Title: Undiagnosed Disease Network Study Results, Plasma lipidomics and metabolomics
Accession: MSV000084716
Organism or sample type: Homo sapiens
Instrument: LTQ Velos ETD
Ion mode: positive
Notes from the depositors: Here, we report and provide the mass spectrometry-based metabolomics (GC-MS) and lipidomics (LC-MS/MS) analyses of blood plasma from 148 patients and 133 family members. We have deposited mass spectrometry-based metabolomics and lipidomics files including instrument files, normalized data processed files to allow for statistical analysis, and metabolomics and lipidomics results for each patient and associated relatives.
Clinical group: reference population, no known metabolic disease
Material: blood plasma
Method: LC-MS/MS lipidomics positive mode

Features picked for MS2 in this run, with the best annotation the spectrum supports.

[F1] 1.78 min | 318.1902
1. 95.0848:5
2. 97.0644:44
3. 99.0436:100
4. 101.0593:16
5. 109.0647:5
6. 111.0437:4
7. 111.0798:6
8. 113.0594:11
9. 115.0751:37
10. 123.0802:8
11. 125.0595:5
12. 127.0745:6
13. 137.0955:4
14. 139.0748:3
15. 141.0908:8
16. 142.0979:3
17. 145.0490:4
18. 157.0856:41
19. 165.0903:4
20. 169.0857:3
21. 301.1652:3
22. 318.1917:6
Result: Composition C15H28NO6+; not identified further. (p = 0.98).
Annotated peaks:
  95.0848 C7H11+
  97.0644 C6H9O+
  99.0436 C5H7O2+
  101.0593 C5H9O2+
  109.0647 C7H9O+
  111.0437 C6H7O2+
  111.0798 C7H11O+
  113.0594 C6H9O2+
  115.0751 C6H11O2+
  123.0802 C8H11O+
  125.0595 C7H9O2+
  127.0745 C7H11O2+
  137.0955 C9H13O+
  141.0908 C8H13O2+
  157.0856 C8H13O3+
  165.0903 C10H13O2+
  318.1917 precursor

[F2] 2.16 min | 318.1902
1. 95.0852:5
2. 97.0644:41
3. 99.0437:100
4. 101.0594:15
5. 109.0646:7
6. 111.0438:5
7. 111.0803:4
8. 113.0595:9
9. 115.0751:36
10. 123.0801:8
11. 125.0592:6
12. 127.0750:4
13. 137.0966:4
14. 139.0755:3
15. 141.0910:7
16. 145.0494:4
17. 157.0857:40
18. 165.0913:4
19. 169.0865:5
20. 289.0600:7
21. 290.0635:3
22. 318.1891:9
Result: Composition C15H28NO6+; not identified further. (p = 0.99).
Annotated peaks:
  95.0852 C7H11+
  97.0644 C6H9O+
  99.0437 C5H7O2+
  101.0594 C5H9O2+
  109.0646 C7H9O+
  111.0438 C6H7O2+
  111.0803 C7H11O+
  113.0595 C6H9O2+
  115.0751 C6H11O2+
  123.0801 C8H11O+
  125.0592 C7H9O2+
  137.0966 C9H13O+
  141.0910 C8H13O2+
  157.0857 C8H13O3+
  165.0913 C10H13O2+
  169.0865 C9H13O3+
  318.1891 precursor

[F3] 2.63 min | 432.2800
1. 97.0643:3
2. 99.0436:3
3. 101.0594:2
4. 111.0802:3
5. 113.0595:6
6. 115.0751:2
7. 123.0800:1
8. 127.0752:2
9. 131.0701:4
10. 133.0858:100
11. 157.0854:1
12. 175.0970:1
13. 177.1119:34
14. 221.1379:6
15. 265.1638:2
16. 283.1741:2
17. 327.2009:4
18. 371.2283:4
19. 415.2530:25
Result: Best structure, with high confidence: Nonaethylene glycol, OCCOCCOCCOCCOCCOCCOCCOCCOCCO (C18H38O10, [M+NH4]+). Class: Organooxygen compounds. (p = 0.92).
Ranked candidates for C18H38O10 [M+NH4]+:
  Nonaethylene glycol, OCCOCCOCCOCCOCCOCCOCCOCCOCCO: 92%
  none of these: 8%
Annotated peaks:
  113.0595 C6H9O2+
  131.0701 C6H11O3+
  133.0858 C6H13O3+
  177.1119 C8H17O4+
  221.1379 C10H21O5+
  371.2283 C16H35O9+ (C2H7NO lost)
  415.2530 C18H39O10+ (NH3 lost)

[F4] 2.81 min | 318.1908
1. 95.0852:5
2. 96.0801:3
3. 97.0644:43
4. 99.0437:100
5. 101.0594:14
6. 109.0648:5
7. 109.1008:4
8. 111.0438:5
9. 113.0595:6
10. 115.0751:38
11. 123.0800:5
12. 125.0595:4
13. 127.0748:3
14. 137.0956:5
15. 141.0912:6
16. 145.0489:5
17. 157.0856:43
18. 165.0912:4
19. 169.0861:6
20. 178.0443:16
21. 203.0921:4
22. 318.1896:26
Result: Likely formula C15H24O6 ([M+NH4]+, ion C15H28NO6+). (p = 0.93).
Annotated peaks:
  95.0852 C7H11+
  97.0644 C6H9O+
  99.0437 C5H7O2+
  101.0594 C5H9O2+
  109.0648 C7H9O+
  109.1008 C8H13+
  111.0438 C6H7O2+
  113.0595 C6H9O2+
  115.0751 C6H11O2+
  123.0800 C8H11O+
  125.0595 C7H9O2+
  137.0956 C9H13O+
  141.0912 C8H13O2+
  145.0489 C6H9O4+
  157.0856 C8H13O3+
  169.0861 C9H13O3+
  318.1896 precursor

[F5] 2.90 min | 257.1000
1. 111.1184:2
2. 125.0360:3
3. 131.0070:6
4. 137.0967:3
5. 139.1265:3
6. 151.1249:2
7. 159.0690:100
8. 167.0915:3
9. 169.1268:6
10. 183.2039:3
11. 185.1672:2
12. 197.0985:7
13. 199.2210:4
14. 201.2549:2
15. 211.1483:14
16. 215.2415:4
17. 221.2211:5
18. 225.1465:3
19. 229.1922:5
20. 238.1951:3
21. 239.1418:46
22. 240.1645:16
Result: No confident match or formula.

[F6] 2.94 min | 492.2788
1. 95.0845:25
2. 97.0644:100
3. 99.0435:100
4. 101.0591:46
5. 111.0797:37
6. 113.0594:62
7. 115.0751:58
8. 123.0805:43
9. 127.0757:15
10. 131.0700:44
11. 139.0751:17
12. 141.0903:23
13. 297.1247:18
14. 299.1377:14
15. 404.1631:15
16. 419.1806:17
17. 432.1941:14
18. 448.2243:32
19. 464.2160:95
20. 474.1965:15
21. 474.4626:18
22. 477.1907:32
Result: Composition C23H42NO10+; not identified further. (p = 0.95).
Annotated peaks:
  95.0845 C7H11+
  97.0644 C6H9O+
  99.0435 C5H7O2+
  101.0591 C5H9O2+
  111.0797 C7H11O+
  113.0594 C6H9O2+
  115.0751 C6H11O2+
  123.0805 C8H11O+
  127.0757 C7H11O2+
  131.0700 C6H11O3+
  139.0751 C8H11O2+
  141.0903 C8H13O2+

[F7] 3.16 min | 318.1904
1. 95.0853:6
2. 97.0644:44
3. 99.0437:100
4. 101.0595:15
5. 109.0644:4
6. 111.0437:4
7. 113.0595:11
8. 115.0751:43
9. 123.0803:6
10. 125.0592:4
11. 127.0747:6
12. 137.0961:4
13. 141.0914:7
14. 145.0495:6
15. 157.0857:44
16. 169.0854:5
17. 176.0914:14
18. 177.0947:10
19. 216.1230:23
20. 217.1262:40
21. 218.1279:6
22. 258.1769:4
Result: Composition C15H28NO6+; not identified further. (p = 0.99).
Annotated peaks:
  95.0853 C7H11+
  97.0644 C6H9O+
  99.0437 C5H7O2+
  101.0595 C5H9O2+
  111.0437 C6H7O2+
  113.0595 C6H9O2+
  115.0751 C6H11O2+
  123.0803 C8H11O+
  127.0747 C7H11O2+
  137.0961 C9H13O+
  141.0914 C8H13O2+
  145.0495 C6H9O4+
  157.0857 C8H13O3+
  169.0854 C9H13O3+
  176.0914 C7H14NO4+
  216.1230 C10H18NO4+

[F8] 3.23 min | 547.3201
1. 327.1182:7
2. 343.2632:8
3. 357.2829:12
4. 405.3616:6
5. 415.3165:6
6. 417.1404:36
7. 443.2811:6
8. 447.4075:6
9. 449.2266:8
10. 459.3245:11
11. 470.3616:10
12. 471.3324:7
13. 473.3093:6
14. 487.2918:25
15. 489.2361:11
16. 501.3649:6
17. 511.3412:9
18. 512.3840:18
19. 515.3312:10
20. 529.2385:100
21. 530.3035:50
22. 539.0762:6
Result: Unassigned.

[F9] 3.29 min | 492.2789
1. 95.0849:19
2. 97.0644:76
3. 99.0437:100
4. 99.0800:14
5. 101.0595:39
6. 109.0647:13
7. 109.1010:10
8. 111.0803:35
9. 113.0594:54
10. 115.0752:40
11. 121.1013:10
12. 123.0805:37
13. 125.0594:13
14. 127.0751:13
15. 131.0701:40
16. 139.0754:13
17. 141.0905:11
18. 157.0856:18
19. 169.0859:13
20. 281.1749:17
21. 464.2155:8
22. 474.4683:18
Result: Composition C23H42NO10+; not identified further. (p = 0.95).
Annotated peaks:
  95.0849 C7H11+
  97.0644 C6H9O+
  99.0437 C5H7O2+
  99.0800 C6H11O+
  101.0595 C5H9O2+
  109.0647 C7H9O+
  109.1010 C8H13+
  111.0803 C7H11O+
  113.0594 C6H9O2+
  115.0752 C6H11O2+
  121.1013 C9H13+
  123.0805 C8H11O+
  125.0594 C7H9O2+
  127.0751 C7H11O2+
  131.0701 C6H11O3+
  139.0754 C8H11O2+
  141.0905 C8H13O2+
  157.0856 C8H13O3+
  169.0859 C9H13O3+
  281.1749 C16H25O4+

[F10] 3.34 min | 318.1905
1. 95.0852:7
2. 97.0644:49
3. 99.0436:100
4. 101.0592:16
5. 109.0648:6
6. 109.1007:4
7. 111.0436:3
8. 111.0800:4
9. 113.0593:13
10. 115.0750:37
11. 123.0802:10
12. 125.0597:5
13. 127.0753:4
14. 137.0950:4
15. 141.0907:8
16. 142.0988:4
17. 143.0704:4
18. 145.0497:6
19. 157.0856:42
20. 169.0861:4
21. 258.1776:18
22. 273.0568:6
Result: Likely formula C15H24O6 ([M+NH4]+, ion C15H28NO6+). (p = 0.92).
Annotated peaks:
  95.0852 C7H11+
  97.0644 C6H9O+
  99.0436 C5H7O2+
  101.0592 C5H9O2+
  109.0648 C7H9O+
  109.1007 C8H13+
  111.0800 C7H11O+
  113.0593 C6H9O2+
  115.0750 C6H11O2+
  123.0802 C8H11O+
  125.0597 C7H9O2+
  137.0950 C9H13O+
  141.0907 C8H13O2+
  143.0704 C7H11O3+
  145.0497 C6H9O4+
  157.0856 C8H13O3+
  169.0861 C9H13O3+

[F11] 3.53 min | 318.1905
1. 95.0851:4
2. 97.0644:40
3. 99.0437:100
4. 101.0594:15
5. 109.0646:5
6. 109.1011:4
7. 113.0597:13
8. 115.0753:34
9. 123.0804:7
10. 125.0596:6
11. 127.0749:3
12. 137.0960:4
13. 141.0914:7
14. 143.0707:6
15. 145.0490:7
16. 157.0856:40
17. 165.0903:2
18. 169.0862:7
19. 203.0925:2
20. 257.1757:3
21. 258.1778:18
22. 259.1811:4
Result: Likely formula C15H24O6 ([M+NH4]+, ion C15H28NO6+). (p = 0.93).
Annotated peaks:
  95.0851 C7H11+
  97.0644 C6H9O+
  99.0437 C5H7O2+
  101.0594 C5H9O2+
  109.0646 C7H9O+
  113.0597 C6H9O2+
  115.0753 C6H11O2+
  123.0804 C8H11O+
  125.0596 C7H9O2+
  137.0960 C9H13O+
  141.0914 C8H13O2+
  143.0707 C7H11O3+
  145.0490 C6H9O4+
  157.0856 C8H13O3+
  169.0862 C9H13O3+

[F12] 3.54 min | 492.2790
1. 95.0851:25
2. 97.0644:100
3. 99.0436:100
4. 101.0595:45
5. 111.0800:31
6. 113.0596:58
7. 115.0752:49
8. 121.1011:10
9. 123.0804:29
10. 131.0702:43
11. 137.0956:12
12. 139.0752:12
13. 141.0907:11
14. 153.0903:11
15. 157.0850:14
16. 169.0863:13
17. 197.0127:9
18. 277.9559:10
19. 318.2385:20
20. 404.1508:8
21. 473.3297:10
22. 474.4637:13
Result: Composition C23H42NO10+; not identified further. (p = 0.95).
Annotated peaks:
  95.0851 C7H11+
  97.0644 C6H9O+
  99.0436 C5H7O2+
  101.0595 C5H9O2+
  111.0800 C7H11O+
  113.0596 C6H9O2+
  115.0752 C6H11O2+
  121.1011 C9H13+
  123.0804 C8H11O+
  131.0702 C6H11O3+
  137.0956 C9H13O+
  139.0752 C8H11O2+
  141.0907 C8H13O2+
  153.0903 C9H13O2+
  157.0850 C8H13O3+
  169.0863 C9H13O3+

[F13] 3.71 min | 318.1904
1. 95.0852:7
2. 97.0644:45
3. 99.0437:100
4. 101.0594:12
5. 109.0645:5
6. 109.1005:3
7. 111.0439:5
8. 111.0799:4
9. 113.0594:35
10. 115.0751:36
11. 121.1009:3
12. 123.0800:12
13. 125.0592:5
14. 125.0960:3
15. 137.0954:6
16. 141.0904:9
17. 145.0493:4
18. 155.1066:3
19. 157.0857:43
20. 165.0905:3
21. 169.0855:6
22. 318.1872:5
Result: Likely formula C15H24O6 ([M+NH4]+, ion C15H28NO6+). (p = 0.93).
Annotated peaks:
  95.0852 C7H11+
  97.0644 C6H9O+
  99.0437 C5H7O2+
  101.0594 C5H9O2+
  109.0645 C7H9O+
  111.0439 C6H7O2+
  111.0799 C7H11O+
  113.0594 C6H9O2+
  115.0751 C6H11O2+
  123.0800 C8H11O+
  125.0592 C7H9O2+
  137.0954 C9H13O+
  141.0904 C8H13O2+
  145.0493 C6H9O4+
  157.0857 C8H13O3+
  169.0855 C9H13O3+
  318.1872 precursor

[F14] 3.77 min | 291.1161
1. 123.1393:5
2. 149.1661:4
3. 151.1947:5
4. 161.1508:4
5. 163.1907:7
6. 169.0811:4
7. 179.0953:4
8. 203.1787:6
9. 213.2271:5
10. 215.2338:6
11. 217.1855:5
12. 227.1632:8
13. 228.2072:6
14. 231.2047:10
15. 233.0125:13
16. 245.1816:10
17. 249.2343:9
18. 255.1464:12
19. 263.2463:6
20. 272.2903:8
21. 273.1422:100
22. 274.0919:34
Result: Unassigned.

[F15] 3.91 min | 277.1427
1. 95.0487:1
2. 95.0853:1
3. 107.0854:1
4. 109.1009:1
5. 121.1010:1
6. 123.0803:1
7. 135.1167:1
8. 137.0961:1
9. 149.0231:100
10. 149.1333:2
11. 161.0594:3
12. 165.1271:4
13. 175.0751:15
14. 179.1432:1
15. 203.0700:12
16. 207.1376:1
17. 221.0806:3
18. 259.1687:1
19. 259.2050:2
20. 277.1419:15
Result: Composition C16H21O4+; not identified further. (p = 1.00).
Annotated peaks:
  149.0231 C8H5O3+
  165.1271 C11H17O+
  175.0751 C11H11O2+
  203.0700 C12H11O3+ (C4H10O lost)
  277.1419 precursor

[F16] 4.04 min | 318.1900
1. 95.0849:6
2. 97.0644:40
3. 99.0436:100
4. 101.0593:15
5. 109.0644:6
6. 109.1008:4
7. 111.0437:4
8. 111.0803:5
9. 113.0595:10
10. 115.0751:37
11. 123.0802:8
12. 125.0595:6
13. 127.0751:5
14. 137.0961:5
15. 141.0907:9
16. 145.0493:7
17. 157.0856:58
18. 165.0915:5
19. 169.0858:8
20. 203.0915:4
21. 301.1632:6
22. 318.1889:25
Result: Composition C15H28NO6+; not identified further. (p = 0.99).
Annotated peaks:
  95.0849 C7H11+
  97.0644 C6H9O+
  99.0436 C5H7O2+
  101.0593 C5H9O2+
  109.0644 C7H9O+
  109.1008 C8H13+
  111.0803 C7H11O+
  113.0595 C6H9O2+
  115.0751 C6H11O2+
  123.0802 C8H11O+
  125.0595 C7H9O2+
  127.0751 C7H11O2+
  137.0961 C9H13O+
  141.0907 C8H13O2+
  145.0493 C6H9O4+
  157.0856 C8H13O3+
  165.0915 C10H13O2+
  169.0858 C9H13O3+
  301.1632 C15H25O6+ (NH3 lost)
  318.1889 precursor

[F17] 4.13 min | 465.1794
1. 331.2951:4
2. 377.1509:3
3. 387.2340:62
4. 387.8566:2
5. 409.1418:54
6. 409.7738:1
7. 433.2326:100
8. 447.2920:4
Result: Not annotated.

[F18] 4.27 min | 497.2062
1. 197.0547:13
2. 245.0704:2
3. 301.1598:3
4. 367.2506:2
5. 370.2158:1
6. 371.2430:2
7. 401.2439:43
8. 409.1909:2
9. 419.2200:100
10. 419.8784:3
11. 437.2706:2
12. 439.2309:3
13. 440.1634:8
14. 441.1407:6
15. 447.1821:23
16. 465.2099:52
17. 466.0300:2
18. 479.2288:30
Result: Unknown.

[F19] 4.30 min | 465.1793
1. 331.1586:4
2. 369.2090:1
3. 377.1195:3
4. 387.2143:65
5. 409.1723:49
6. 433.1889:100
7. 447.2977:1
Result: No confident match or formula.

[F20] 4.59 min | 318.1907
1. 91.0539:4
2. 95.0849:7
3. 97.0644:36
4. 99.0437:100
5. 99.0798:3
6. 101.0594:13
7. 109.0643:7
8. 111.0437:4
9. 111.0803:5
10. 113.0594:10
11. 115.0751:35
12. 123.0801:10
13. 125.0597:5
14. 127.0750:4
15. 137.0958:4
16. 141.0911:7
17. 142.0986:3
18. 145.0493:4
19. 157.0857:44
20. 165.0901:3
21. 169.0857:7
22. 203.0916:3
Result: Likely formula C15H24O6 ([M+NH4]+, ion C15H28NO6+). (p = 0.93).
Annotated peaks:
  95.0849 C7H11+
  97.0644 C6H9O+
  99.0437 C5H7O2+
  101.0594 C5H9O2+
  109.0643 C7H9O+
  111.0437 C6H7O2+
  111.0803 C7H11O+
  113.0594 C6H9O2+
  115.0751 C6H11O2+
  123.0801 C8H11O+
  125.0597 C7H9O2+
  137.0958 C9H13O+
  141.0911 C8H13O2+
  157.0857 C8H13O3+
  169.0857 C9H13O3+
